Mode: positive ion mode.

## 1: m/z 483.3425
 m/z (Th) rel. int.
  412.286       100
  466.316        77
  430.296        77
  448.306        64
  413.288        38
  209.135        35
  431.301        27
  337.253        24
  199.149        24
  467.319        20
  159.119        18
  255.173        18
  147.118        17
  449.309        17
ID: glycocholic acid, CC(CCC(=O)NCC(=O)O)C1CCC2C3C(O)CC4CC(O)CCC4(C)C3CC(O)C12C or a close isomer (C26H43NO6, [M+NH4]+). Likely class: Steroids and steroid derivatives. Estimated probability 0.92. Eluted at 5.6 min.
Possible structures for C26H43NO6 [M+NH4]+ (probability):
  glycocholic acid, CC(CCC(=O)NCC(=O)O)C1CCC2C3C(O)CC4CC(O)CCC4(C)C3CC(O)C12C 44%
  CC(CCC(=O)NCC(=O)O)C1CCC2C3(O)CCC4CC(O)CCC4(C)C3CC(O)C12C 7%
  CC(CCC(=O)NCC(=O)O)C1CCC2C3CC(O)C4CC(O)CCC4(C)C3CC(O)C12C 4%
  something else 45%

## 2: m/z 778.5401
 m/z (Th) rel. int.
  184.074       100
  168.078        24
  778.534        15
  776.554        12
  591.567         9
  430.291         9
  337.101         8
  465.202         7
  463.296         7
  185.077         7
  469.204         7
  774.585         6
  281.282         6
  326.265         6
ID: [M+H]+ of PC 36:6, C44H76NO8P (rule-based lipid annotation). Eluted at 9.6 min.

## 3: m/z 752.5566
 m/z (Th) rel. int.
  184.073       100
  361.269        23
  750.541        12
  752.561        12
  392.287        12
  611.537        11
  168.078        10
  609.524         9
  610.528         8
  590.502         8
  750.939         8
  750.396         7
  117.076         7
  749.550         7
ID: Tentative composition C43H79NO7P+. Likely class: Glycerophospholipids. Estimated probability 0.75. Eluted at 14.2 min.

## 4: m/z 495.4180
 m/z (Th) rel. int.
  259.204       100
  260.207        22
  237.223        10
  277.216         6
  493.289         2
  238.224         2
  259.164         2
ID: The ion is C32H56NaO2+. Estimated probability 0.98. Eluted at 9.0 min.

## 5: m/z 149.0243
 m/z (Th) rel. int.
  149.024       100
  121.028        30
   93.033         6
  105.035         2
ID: Peaks explained: 121.028 C7H5O2+, 105.035 C7H5O+, 93.033 C6H5O+. The ion is C8H5O3+. Estimated probability 1.00. Eluted at 8.0 min.

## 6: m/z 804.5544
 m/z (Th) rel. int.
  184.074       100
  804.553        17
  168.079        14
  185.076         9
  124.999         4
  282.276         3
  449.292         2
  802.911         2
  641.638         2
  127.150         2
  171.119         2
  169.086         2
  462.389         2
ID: Lipid: PC 38:7 (C46H78NO8P, [M+H]+). Eluted at 9.9 min.

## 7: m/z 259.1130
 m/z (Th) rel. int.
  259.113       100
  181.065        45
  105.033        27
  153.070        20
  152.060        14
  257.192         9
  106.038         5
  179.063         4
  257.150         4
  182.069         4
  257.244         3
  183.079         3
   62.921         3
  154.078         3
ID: Likely formula C19H14O ([M+H]+, ion C19H15O+). Likely class: Benzene and substituted derivatives. Estimated probability 0.93. Eluted at 7.9 min.
Possible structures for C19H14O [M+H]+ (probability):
  O=C(c1ccccc1)c1ccc(-c2ccccc2)cc1 42%
  O=C(c1ccccc1)c1ccc2c3c(cccc13)CC2 3%
  something else 55%

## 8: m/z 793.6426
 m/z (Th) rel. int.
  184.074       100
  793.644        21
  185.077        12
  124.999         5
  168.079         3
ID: Likely formula C43H86NO8P ([M+NH4]+, ion C43H90N2O8P+). Estimated probability 0.91. Eluted at 10.1 min.

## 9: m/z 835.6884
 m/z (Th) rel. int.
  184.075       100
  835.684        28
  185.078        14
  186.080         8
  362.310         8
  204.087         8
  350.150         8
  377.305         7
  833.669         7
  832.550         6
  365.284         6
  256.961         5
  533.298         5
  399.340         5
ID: Fragments: 377.305 C24H41O3+, 204.087 C8H14NO5+. The ion is C46H96N2O8P+. Likely class: Glycerophospholipids. Estimated probability 0.98. Eluted at 9.7 min.

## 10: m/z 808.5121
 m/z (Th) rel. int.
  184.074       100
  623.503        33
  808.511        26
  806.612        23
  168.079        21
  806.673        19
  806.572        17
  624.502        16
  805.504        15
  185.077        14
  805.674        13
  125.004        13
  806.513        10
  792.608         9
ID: Level 3: PS 38:6 | C44H74NO10P | [M+H]+. Only the total of carbons and double bonds is known. Eluted at 10.7 min.

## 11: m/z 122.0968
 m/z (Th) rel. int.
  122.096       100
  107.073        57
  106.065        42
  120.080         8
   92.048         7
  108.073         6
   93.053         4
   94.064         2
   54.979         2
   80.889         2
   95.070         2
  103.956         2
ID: Likely formula C8H11N ([M+H]+, ion C8H12N+). Estimated probability 0.93. Eluted at 14.1 min.

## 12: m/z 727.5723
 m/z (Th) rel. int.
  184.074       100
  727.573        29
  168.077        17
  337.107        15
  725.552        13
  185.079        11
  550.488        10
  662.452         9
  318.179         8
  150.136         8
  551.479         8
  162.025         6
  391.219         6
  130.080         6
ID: Assigned ions: 184.074 C5H15NO4P+, 168.077 C5H15NO3P+. Level 3: SM 36:3;O2 | C41H79N2O6P | [M+H]+. Eluted at 10.2 min.

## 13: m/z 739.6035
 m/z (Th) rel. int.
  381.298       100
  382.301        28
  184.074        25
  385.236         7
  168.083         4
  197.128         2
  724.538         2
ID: The ion is C42H84NaO8+. Estimated probability 0.96. Eluted at 9.9 min.

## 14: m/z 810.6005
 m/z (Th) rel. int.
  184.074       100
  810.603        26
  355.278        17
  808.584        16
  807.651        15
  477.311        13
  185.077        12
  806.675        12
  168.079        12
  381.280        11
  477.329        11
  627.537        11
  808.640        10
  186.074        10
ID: Main product ions: 627.537 C41H71O4+, 477.311 C28H46O4P+, 184.074 C5H15NO4P+, 168.079 C5H15NO3P+. PC 38:4, C46H84NO8P, [M+H]+; phosphatidylcholine by its class-specific fragments. Only the total of carbons and double bonds is known. Eluted at 10.4 min.

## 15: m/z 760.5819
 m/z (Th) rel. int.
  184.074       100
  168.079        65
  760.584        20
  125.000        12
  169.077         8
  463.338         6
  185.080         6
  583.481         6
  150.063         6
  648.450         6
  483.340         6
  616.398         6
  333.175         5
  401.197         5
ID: Fragments: 185.080 C9H13O4+, 184.074 C5H15NO4P+, 168.079 C5H15NO3P+, 125.000 C2H6O4P+. [M+H]+ of PC 34:1, C42H82NO8P. Estimated probability 1.00. Eluted at 9.8 min.

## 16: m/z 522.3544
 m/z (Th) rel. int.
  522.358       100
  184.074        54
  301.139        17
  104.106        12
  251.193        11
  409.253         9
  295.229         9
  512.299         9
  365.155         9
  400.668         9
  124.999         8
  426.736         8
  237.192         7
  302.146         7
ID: LPC 18:1, C26H52NO7P, [M+H]+; lysophosphatidylcholine by its class-specific fragments. Eluted at 7.8 min.

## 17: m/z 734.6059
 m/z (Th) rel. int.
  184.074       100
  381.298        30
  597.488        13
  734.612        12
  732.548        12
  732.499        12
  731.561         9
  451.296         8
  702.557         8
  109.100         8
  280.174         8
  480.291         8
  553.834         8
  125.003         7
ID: Assigned ions: 381.298 C23H41O4+, 184.074 C5H15NO4P+. [M+H]+ of PC O-33:0, C41H84NO7P (rule-based lipid annotation). Eluted at 9.9 min.

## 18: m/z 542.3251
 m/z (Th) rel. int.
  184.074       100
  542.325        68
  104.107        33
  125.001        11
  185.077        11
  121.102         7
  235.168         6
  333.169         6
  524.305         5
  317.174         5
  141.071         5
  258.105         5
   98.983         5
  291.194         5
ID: Fragments: 184.074 C5H15NO4P+, 104.107 C5H14NO+. Level 3: LPC 20:5 | C28H48NO7P | [M+H]+. Double-bond position and branching are not determined. Eluted at 7.1 min.

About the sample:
Source: Tunicata
Mass spectrometer: Bruker Maxis qTOF
Preparation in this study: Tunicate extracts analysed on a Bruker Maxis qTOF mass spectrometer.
Study design: Extracts of South African tunicates were profiled by LC-MS/MS for molecular networking. The runs are individual collected specimens with no designed comparison.
Sample: method: Bruker Maxis qTOF; material: tunicate extract; setting: South Africa marine collection
Dataset: South African Tunicate Collection
